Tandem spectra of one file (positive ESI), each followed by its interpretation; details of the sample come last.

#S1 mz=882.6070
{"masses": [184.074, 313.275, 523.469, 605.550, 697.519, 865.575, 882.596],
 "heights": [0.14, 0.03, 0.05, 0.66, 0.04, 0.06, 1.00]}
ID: Fragments: 605.550 C39H73O4+, 523.469 C33H63O4+, 184.074 C5H15NO4P+. Level 4: C45H89NO13P+. It comes off at 6.1 min.

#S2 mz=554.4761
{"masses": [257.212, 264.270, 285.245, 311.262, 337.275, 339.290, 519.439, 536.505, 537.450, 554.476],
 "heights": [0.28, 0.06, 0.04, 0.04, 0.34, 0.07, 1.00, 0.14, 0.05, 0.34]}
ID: Assigned ions: 519.439 C33H59O4+, 337.275 C21H37O3+, 257.212 C15H29O3+. diacylglycerol; DG 12:0_18:2; C33H60O5; [M+NH4]+. It comes off at 6.4 min.

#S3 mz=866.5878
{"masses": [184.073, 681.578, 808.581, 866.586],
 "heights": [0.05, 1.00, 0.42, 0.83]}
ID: Level 3: PS 42:5 | C48H84NO10P | [M+H]+. Only the total of carbons and double bonds is known. It comes off at 6.5 min.

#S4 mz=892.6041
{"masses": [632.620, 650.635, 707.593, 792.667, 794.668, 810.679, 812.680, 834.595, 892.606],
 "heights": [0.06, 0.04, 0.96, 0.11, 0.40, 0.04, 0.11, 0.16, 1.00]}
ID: [M+H]+ of PS 44:6, C50H86NO10P (rule-based lipid annotation). It comes off at 6.5 min.

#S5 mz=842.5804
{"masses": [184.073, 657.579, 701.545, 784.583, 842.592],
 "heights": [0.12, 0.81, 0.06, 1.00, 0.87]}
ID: Assigned ions: 784.583 C44H83NO8P+, 184.073 C5H15NO4P+. [M+H]+ of PS 40:3, C46H84NO10P. Estimated probability 1.00. It comes off at 6.5 min.

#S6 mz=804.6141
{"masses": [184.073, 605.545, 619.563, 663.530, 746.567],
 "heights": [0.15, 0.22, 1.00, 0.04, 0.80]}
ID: No confident match or formula. It comes off at 6.6 min.

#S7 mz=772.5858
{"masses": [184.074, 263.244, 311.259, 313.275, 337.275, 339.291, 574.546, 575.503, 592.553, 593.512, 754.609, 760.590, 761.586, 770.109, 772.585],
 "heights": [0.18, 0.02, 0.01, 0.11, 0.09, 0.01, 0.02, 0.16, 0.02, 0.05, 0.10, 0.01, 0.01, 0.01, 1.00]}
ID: Main product ions: 575.503 C37H67O4+, 337.275 C21H37O3+, 313.275 C19H37O3+, 184.074 C5H15NO4P+. Level 4: C43H83NO8P+. It comes off at 6.7 min.

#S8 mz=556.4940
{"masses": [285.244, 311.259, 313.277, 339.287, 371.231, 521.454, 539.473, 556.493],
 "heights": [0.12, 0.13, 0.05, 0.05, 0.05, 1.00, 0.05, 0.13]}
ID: C33H66NO5+; most likely C33H62O5 as [M+NH4]+. No structure assigned. Class: Glycerolipids. Estimated probability 0.99. It comes off at 6.9 min.

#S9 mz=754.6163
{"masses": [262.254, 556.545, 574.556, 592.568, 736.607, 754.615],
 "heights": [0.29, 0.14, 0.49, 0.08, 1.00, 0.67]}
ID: Fragment formulas: 736.607 C44H82NO7+, 574.556 C38H72NO2+, 556.545 C38H70NO+, 262.254 C18H32N+. Composition C44H84NO8+; not identified further. Estimated probability 1.00. It comes off at 6.9 min.

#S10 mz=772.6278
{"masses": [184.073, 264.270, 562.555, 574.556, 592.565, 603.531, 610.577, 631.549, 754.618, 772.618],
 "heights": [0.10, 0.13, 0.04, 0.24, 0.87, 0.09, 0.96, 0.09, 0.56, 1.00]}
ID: Peaks explained: 754.618 C44H84NO8+, 610.577 C38H76NO4+, 592.565 C38H74NO3+, 574.556 C38H72NO2+. C44H86NO9+; most likely C44H85NO9 as [M+H]+. No structure assigned. Estimated probability 0.98. It comes off at 6.9 min.

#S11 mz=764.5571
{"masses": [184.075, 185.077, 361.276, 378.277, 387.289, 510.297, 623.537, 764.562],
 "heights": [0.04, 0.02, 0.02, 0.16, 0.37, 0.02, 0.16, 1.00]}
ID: Composition C44H79NO7P+; not identified further. Estimated probability 1.00. It comes off at 7.0 min.

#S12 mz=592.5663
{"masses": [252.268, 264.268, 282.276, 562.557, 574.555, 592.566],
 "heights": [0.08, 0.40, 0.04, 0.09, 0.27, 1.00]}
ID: Assigned ions: 574.555 C38H72NO2+, 264.268 C18H34N+. Composition C38H74NO3+; not identified further. Class: Sphingolipids. Estimated probability 1.00. It comes off at 7.1 min.

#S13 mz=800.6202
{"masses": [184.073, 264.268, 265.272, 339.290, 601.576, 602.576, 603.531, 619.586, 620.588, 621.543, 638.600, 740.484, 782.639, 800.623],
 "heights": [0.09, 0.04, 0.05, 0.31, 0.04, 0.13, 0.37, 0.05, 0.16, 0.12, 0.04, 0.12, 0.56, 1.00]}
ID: Assigned ions: 603.531 C39H71O4+, 602.576 C36H76NO5+, 339.290 C21H39O3+. Precursor ion composition C45H86NO10+; no structure assigned. It comes off at 7.2 min.

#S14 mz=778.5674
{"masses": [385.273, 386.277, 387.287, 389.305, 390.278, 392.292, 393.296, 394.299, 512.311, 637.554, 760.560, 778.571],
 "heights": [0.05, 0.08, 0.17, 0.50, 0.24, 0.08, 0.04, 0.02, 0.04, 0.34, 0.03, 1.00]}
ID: Main product ions: 760.560 C45H79NO6P+, 512.311 C27H47NO6P+, 392.292 C20H43NO4P+, 389.305 C25H41O3+. C45H81NO7P+; most likely C45H80NO7P as [M+H]+. No structure assigned. Estimated probability 0.98. It comes off at 7.2 min.

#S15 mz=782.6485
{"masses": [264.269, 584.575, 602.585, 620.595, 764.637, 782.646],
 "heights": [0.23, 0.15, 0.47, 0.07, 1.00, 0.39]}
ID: Main product ions: 764.637 C46H86NO7+, 602.585 C40H76NO2+, 264.269 C18H34N+. Composition C46H88NO8+; not identified further. Estimated probability 1.00. It comes off at 7.4 min.

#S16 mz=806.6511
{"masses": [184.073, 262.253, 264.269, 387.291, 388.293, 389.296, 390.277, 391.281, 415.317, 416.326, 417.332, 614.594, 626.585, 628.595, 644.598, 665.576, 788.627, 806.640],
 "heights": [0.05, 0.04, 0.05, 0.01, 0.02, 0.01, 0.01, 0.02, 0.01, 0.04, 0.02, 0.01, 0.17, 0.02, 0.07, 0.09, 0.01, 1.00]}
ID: Main product ions: 665.576 C41H77O6+, 644.598 C42H78NO3+, 387.291 C25H39O3+, 264.269 C18H34N+, 262.253 C18H32N+. C48H88NO8+; most likely C48H89NO9 as [M+H-H2O]+. No structure assigned. Estimated probability 0.90. It comes off at 7.4 min.

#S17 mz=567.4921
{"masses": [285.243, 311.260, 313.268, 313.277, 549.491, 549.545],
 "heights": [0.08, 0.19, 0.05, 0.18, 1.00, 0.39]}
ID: Main product ions: 549.491 C35H65O4+, 311.260 C19H35O3+, 285.243 C17H33O3+. C35H67O5+; most likely C35H66O5 as [M+H]+. No structure assigned. Estimated probability 0.96. It comes off at 7.5 min.

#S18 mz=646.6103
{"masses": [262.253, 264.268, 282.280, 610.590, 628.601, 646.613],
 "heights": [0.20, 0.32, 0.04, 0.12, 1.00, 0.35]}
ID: Peaks explained: 628.601 C42H78NO2+, 610.590 C42H76NO+, 282.280 C18H36NO+, 264.268 C18H34N+, 262.253 C18H32N+. ceramide; Cer 42:3;O2; C42H79NO3; [M+H]+. It comes off at 7.5 min.

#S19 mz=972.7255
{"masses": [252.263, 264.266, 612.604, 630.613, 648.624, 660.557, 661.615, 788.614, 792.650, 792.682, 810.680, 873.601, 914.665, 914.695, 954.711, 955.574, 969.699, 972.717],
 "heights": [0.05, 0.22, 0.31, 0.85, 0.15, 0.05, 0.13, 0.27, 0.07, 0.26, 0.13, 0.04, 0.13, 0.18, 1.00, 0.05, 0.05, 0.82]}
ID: Unassigned. It comes off at 7.6 min.

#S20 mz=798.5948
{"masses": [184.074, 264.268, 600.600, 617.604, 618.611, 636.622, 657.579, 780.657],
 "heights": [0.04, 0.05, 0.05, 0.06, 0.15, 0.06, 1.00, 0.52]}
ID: Fragments are those of a phosphatidylethanolamine. Mass fits PE 40:3, C45H84NO8P, as [M+H]+. It comes off at 7.6 min.

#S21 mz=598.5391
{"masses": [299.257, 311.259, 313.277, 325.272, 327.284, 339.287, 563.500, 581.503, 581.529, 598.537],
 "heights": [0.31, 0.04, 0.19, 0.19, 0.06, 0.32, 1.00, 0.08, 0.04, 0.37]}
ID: Fragments: 311.259 C19H35O3+, 299.257 C18H35O3+. Lipid: DG 33:1 (C36H68O5, [M+NH4]+). It comes off at 7.6 min.

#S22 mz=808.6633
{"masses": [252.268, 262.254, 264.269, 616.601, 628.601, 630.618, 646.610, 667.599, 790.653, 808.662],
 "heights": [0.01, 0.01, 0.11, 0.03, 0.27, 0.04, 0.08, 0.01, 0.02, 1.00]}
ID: Peaks explained: 790.653 C48H88NO7+, 646.610 C42H80NO3+, 630.618 C42H80NO2+, 616.601 C41H78NO2+, 264.269 C18H34N+, 262.254 C18H32N+. hexosylceramide; HexCer 18:1;O2/24:2; C48H89NO8; [M+H]+. Double-bond positions are not determined. It comes off at 7.7 min.

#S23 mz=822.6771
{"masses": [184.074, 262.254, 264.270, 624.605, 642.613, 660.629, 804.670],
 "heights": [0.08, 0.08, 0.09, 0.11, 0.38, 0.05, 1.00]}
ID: Main product ions: 804.670 C49H90NO7+, 264.270 C18H34N+. C49H92NO8+; most likely C49H91NO8 as [M+H]+. No structure assigned. Class: Sphingolipids. Estimated probability 0.99. It comes off at 7.7 min.

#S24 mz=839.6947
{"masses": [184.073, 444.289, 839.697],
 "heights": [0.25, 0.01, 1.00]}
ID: Fragments are those of a sphingomyelin. Mass fits SM 44:3;O2, C49H95N2O6P, as [M+H]+. It comes off at 7.8 min.

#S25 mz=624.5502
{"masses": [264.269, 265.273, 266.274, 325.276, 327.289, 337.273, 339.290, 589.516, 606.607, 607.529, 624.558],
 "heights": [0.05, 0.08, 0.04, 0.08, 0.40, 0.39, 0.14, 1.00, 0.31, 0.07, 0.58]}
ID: Assigned ions: 589.516 C38H69O4+, 337.273 C21H37O3+, 327.289 C20H39O3+. Best ion formula, uncertain: C38H74NO5+. It comes off at 7.8 min.

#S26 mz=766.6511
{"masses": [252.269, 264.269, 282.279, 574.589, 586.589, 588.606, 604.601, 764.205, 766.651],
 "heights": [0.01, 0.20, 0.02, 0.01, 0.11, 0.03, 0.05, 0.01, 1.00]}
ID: Composition C46H88NO7+; not identified further. Estimated probability 0.96. It comes off at 7.8 min.

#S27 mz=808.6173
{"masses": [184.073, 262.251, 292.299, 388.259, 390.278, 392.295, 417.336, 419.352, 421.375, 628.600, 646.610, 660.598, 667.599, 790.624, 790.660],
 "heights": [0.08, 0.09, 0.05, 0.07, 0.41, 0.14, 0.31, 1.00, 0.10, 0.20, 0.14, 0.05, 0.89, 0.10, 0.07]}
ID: Main product ions: 419.352 C27H47O3+, 417.336 C27H45O3+. Composition C47H87NO7P+; not identified further. Estimated probability 0.94. It comes off at 8.0 min.

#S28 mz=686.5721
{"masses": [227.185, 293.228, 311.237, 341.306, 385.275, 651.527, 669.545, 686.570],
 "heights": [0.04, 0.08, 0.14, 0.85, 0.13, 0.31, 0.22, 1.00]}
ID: Fragment formulas: 669.545 C43H73O5+, 341.306 C21H41O3+, 311.237 C22H31O+. Composition C43H76NO5+; not identified further. Class: Glycerolipids. Estimated probability 1.00. It comes off at 8.0 min.

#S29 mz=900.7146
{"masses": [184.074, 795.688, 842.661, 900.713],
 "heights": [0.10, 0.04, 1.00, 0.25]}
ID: No confident match or formula. It comes off at 8.2 min.

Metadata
Sample origin: Mus musculus
Sample: enos background: +/+; health: diabetic; material: sciatic nerve; genotype: db/db
Dataset: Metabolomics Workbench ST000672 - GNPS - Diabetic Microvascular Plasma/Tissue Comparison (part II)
